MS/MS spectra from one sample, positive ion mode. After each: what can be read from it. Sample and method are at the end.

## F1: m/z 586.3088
84.080 → 18 [C5H10N+]
86.096 → 87 [C5H12N+]
116.070 → 30 [C5H10NO2+]
213.123 → 17 [C10H17N2O3+]
215.139 → 22 [C10H19N2O3+]
231.098 → 30 [C9H15N2O5+]
241.082 → 40 [C10H13N2O5+]
259.092 → 100 [C10H15N2O6+]
354.166 → 22 [C16H24N3O6+]
372.177 → 44 [C16H26N3O7+]
Assignment: Ion C26H44N5O10+, likely [M+H]+ of C26H43N5O10; structure open. Likely class: Carboxylic acids and derivatives. Confidence 0.96. RT = 3.7 min

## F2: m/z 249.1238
70.065 → 4
72.081 → 8 [C4H10N+ loss of C9H7NO3]
103.039 → 7 [C4H7O3+ loss of C9H10N2]
146.084 → 5
147.092 → 60 [C9H11N2+ loss of C4H6O3]
159.092 → 10 [C10H11N2+ loss of C3H6O3]
160.100 → 17 [C10H12N2+•]
161.107 → 31 [C10H13N2+ loss of C3H4O3]
189.102 → 100 [C11H13N2O+ loss of C2H4O2]
249.124 → 90 [precursor]
Assignment: Ion C13H17N2O3+, likely [M+H]+ of C13H16N2O3; structure open. Likely class: Benzimidazoles. Confidence 1.00. RT = 3.7 min.
Ranked candidates for C13H16N2O3 [M+H]+: COC(=O)C(O)Cn1cnc2cc(C)c(C)cc21 (in silico), p=12% | something else, p=88%

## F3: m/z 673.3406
86.096 → 20 [C5H12N+]
116.071 → 12 [C5H10NO2+]
189.087 → 37 [C7H13N2O4+]
197.129 → 14 [C10H17N2O2+]
215.140 → 18 [C10H19N2O3+]
217.082 → 73
346.125 → 100 [C13H20N3O8+]
431.214 → 11
459.209 → 44 [C19H31N4O9+]
558.277 → 23 [C24H40N5O10+ loss of C5H9NO2]
Assignment: Ion C29H49N6O12+, likely [M+H]+ of C29H48N6O12; structure open. Confidence 0.95. RT = 3.7 min

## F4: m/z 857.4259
155.082 → 22 [C7H11N2O2+]
256.130 → 10
284.125 → 100
369.214 → 28
397.210 → 52
468.282 → 10
496.277 → 25
611.304 → 14
643.330 → 84
710.371 → 9
Assignment: Ion C37H61N8O15+, likely [M+H]+ of C37H60N8O15; structure open. Confidence 0.99. RT = 3.7 min

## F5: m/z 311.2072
59.049 → 43 [C3H7O+]
87.044 → 8 [C4H7O2+]
89.060 → 100 [C4H9O2+]
101.060 → 3
103.075 → 4
133.086 → 28
147.102 → 2
Assignment: Ion C14H31O7+, likely [M+H]+ of C14H30O7; structure open. Likely class: Organooxygen compounds. Confidence 0.99. RT = 3.8 min.
Ranked candidates for C14H30O7 [M+H]+: CC(O)COC(C)COCCOCCOCCOCCO (in silico), p=8% | CC(CO)OCC(C)OCCOCCOCCOCCO (in silico), p=7% | CC(O)COCCOCCOCCOCCOCC(C)O (in silico), p=3% | something else, p=82%

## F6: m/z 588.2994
86.096 → 18 [C5H12N+]
87.055 → 23 [C3H7N2O+]
88.039 → 19 [C3H6NO2+]
200.140 → 18 [C9H18N3O2+]
212.067 → 20 [C8H10N3O4+]
213.051 → 17
230.078 → 100
327.094 → 21 [C12H15N4O7+]
344.121 → 44 [C12H18N5O7+]
457.205 → 15 [C18H29N6O8+ loss of C6H13NO2]
Assignment: Ion C24H42N7O10+, likely [M+H]+ of C24H41N7O10; structure open. Likely class: Carboxylic acids and derivatives. Confidence 1.00. RT = 3.8 min

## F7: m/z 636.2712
84.081 → 11 [C5H10N+]
116.071 → 16 [C5H10NO2+]
178.050 → 11 [C9H8NO3+]
196.061 → 21 [C9H10NO4+]
217.134 → 100 [C13H17N2O+]
245.129 → 46 [C14H17N2O2+]
259.075 → 25
263.139 → 10 [C14H19N2O3+]
277.086 → 23
360.191 → 40
Assignment: Ion C29H42N5O9S+, likely [M+H]+ of C29H41N5O9S; structure open. Likely class: Polypeptides. Confidence 0.96. RT = 3.8 min.
Ranked candidates for C29H41N5O9S [M+H]+: CS(=O)CCC(NC(=O)C(N)CCC(=O)O)C(=O)N1CCCC1C(=O)NC(Cc1ccccc1)C(=O)N1CCCC1C(=O)O (in silico), p=22% | something else, p=78%

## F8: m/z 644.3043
84.080 → 28 [C5H10N+]
125.071 → 94 [C6H9N2O+]
159.092 → 51 [C10H11N2+]
228.135 → 18 [C10H18N3O3+]
229.118 → 21 [C10H17N2O4+]
244.093 → 22 [C9H14N3O5+]
256.145 → 100 [C15H18N3O+]
284.139 → 87 [C16H18N3O2+]
399.168 → 60 [C20H23N4O5+]
644.305 → 32 [precursor]
Assignment: Ion C30H42N7O9+, likely [M+H]+ of C30H41N7O9; structure open. Likely class: Polypeptides. Confidence 0.97. RT = 3.8 min.
Ranked candidates for C30H41N7O9 [M+H]+: CC(C)C(NC(=O)C(CCC(N)=O)NC(=O)C(CC(=O)O)NC(=O)C(Cc1c[nH]c2ccccc12)NC(=O)C1CCCN1)C(=O)O (in silico), p=20% | something else, p=80%

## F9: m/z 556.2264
72.081 → 12 [C4H10N+]
115.021 → 13 [C5H7OS+]
122.071 → 100 [C6H8N3+]
149.082 → 28 [C7H9N4+]
167.093 → 31 [C7H11N4O+]
253.112 → 23 [C11H17N4OS+]
281.107 → 54
314.086 → 29 [C15H13FN5S+]
397.136 → 11 [C18H18FN8S+ loss of C7H13NO3]
556.226 → 30 [precursor]
Assignment: Level 4: C25H30FN9O3S | [M+H]+. RT = 3.8 min

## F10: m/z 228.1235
53.039 → 16 [C4H5+ loss of C7H13NO4]
71.049 → 33 [C4H7O+ loss of C7H11NO3]
85.065 → 54 [C5H9O+ loss of C6H9NO3]
98.060 → 100 [C5H8NO+ loss of C6H10O3]
99.044 → 50 [C5H7O2+ loss of C6H11NO2]
112.076 → 49 [C6H10NO+ loss of C5H8O3]
113.060 → 14 [C6H9O2+ loss of C5H9NO2]
150.092 → 18 [C9H12NO+ loss of C2H6O3]
164.107 → 25 [C10H14NO+ loss of CH2O2 + H2O]
228.124 → 16 [precursor]
Assignment: Composition C11H18NO4+; not identified further. Confidence 1.00. RT = 3.8 min

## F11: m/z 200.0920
53.039 → 100 [C4H5+ loss of C5H9NO4]
71.049 → 36 [C4H7O+ loss of C5H7NO3]
81.034 → 77 [C5H5O+ loss of C4H9NO3]
96.045 → 19 [C5H6NO+ loss of C4H8O3]
99.044 → 50 [C5H7O2+ loss of C4H7NO2]
112.076 → 30 [C6H10NO+ loss of C3H4O3]
126.092 → 16 [C7H12NO+ loss of C2H2O3]
136.076 → 19 [C8H10NO+ loss of CH2O2 + H2O]
140.071 → 37 [C7H10NO2+ loss of C2H4O2]
154.087 → 82 [C8H12NO2+ loss of CH2O2]
Assignment: Composition C9H14NO4+; not identified further. Confidence 0.99. RT = 3.8 min

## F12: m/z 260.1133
71.049 → 17 [C4H7O+ loss of C7H11NO5]
81.034 → 39 [C5H5O+ loss of C6H13NO5]
99.044 → 41 [C5H7O2+ loss of C6H11NO4]
112.076 → 24 [C6H10NO+ loss of C5H8O5]
126.091 → 11 [C7H12NO+ loss of C4H6O5]
136.076 → 14 [C8H10NO+ loss of C3H8O5]
140.071 → 26 [C7H10NO2+ loss of C4H8O4]
154.086 → 100 [C8H12NO2+ loss of C3H6O4]
156.066 → 16 [C7H10NO3+ loss of C4H8O3]
200.092 → 45 [C9H14NO4+ loss of C2H4O2]
Assignment: Composition C11H18NO6+; not identified further. Confidence 0.99. RT = 3.8 min

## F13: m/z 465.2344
70.065 → 22 [C4H8N+]
72.081 → 42 [C4H10N+]
86.096 → 100 [C5H12N+]
120.081 → 33 [C8H10N+]
159.077 → 24 [C6H11N2O3+]
166.087 → 68 [C9H12NO2+]
183.113 → 18 [C9H15N2O2+]
201.124 → 35 [C9H17N2O3+]
229.119 → 72 [C10H17N2O4+]
237.124 → 48 [C12H17N2O3+]
Assignment: Ion C22H33N4O7+, likely [M+H]+ of C22H32N4O7; structure open. Confidence 0.98. RT = 3.9 min.
Ranked candidates for C22H32N4O7 [M+H]+: CC(C)CC(N)C(=O)NC(CC(=O)O)C(=O)NC(C)C(=O)NC(Cc1ccccc1)C(=O)O (in silico), p=15% | something else, p=85%

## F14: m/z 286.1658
57.033 → 6 [C3H5O+]
70.065 → 6 [C4H8N+]
97.064 → 11 [C6H9O+ loss of C8H15NO4]
98.060 → 100 [C5H8NO+ loss of C9H16O4]
99.044 → 13 [C5H7O2+ loss of C9H17NO3]
107.085 → 9 [C8H11+ loss of C6H13NO5]
111.080 → 7 [C7H11O+ loss of C7H13NO4]
125.096 → 5 [C8H13O+ loss of C6H11NO4]
153.091 → 6 [C9H13O2+ loss of C5H11NO3]
286.165 → 12 [precursor]
Assignment: Composition C14H24NO5+; not identified further. Confidence 0.98. RT = 3.9 min

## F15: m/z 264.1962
58.065 → 22 [C3H8N+]
91.054 → 100 [C7H7+ loss of C9H19NO2]
172.133 → 19 [C9H18NO2+ loss of C7H8]
264.197 → 11 [precursor]
Assignment: Ion C16H26NO2+, likely [M]+ of C16H26NO2; structure open. Confidence 0.91. RT = 3.9 min.
Ranked candidates for C16H26NO2 [M]+: C[N+](C)(CCCCCCC(=O)O)Cc1ccccc1 (in silico), p=18% | something else, p=82%

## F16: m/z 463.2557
70.065 → 91 [C4H8N+]
72.081 → 25 [C4H10N+]
74.060 → 13 [C3H8NO+]
122.071 → 29 [C6H8N3+]
166.086 → 16 [C9H12NO2+]
169.134 → 100 [C9H17N2O+]
178.109 → 15
197.129 → 31 [C10H17N2O2+]
267.135 → 28 [C13H19N2O4+ loss of C10H16N2O2]
298.177 → 13
Assignment: Ion C23H35N4O6+, likely [M+H]+ of C23H34N4O6; structure open. Likely class: Polypeptides. Confidence 0.95. RT = 3.9 min.
Ranked candidates for C23H34N4O6 [M+H]+: CC(C)C(NC(=O)C1CCCN1)C(=O)NC(Cc1ccccc1)C(=O)NC(C(=O)O)C(C)O (in silico), p=16% | something else, p=84%

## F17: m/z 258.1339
71.049 → 17 [C4H7O+ loss of C8H13NO4]
81.033 → 12 [C5H5O+ loss of C7H15NO4]
97.065 → 12 [C6H9O+ loss of C6H11NO4]
98.060 → 100 [C5H8NO+ loss of C7H12O4]
99.044 → 56 [C5H7O2+ loss of C7H13NO3]
124.076 → 27 [C7H10NO+ loss of C5H10O4]
138.092 → 15 [C8H12NO+ loss of C4H8O4]
142.086 → 15 [C7H12NO2+ loss of C5H8O3]
150.092 → 14 [C9H12NO+ loss of C3H8O4]
258.135 → 13 [precursor]
Assignment: Composition C12H20NO5+; not identified further. Confidence 1.00. RT = 3.9 min

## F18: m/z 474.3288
86.096 → 6
87.044 → 9 [C4H7O2+]
89.060 → 100 [C4H9O2+]
131.070 → 3
133.086 → 64
177.112 → 13 [C8H17O4+]
221.139 → 3
239.150 → 4
283.177 → 3
429.272 → 5
Assignment: Ion C21H48NO10+, likely [M+NH4]+ of C21H44O10; structure open. Likely class: Organooxygen compounds. Confidence 0.96. RT = 4.0 min.
Ranked candidates for C21H44O10 [M+NH4]+: CCOCCOCCOCCOCCOCCOCCOCCOCCOCCOC, p=12% | something else, p=88%

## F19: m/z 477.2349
70.065 → 34 [C4H8N+]
72.081 → 100 [C4H10N+]
120.081 → 5 [C8H10N+]
125.071 → 5 [C6H9N2O+]
169.134 → 9 [C9H17N2O+]
185.092 → 43 [C8H13N2O3+]
196.061 → 15 [C9H10NO4+]
213.087 → 33 [C9H13N2O4+]
265.155 → 5 [C14H21N2O3+]
312.156 → 18 [C14H22N3O5+ loss of C9H11NO2]
Assignment: Ion C23H33N4O7+, likely [M+H]+ of C23H32N4O7; structure open. Likely class: Polypeptides. Confidence 1.00. RT = 4.0 min.
Ranked candidates for C23H32N4O7 [M+H]+: CC(C)C(NC(=O)C1CCCN1C(=O)C(N)CC(=O)O)C(=O)NC(Cc1ccccc1)C(=O)O (in silico), p=16% | something else, p=84%

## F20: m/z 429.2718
86.096 → 69 [C5H12N+]
87.100 → 20
89.060 → 100 [C4H9O2+]
99.092 → 33 [C5H11N2+]
100.095 → 14
116.071 → 21 [C5H10NO2+]
133.086 → 45
173.129 → 39 [C8H17N2O2+]
201.124 → 17 [C9H17N2O3+]
411.300 → 12
Assignment: Ion C20H37N4O6+, likely [M+H]+ of C20H36N4O6; structure open. Confidence 0.94. RT = 4.0 min

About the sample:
Organism or sample type: Burkholderia
Acquired on: Orbitrap ID-X
Sample: method: Orbitrap ID-X LC-MS/MS; extract: XAD resin
Project: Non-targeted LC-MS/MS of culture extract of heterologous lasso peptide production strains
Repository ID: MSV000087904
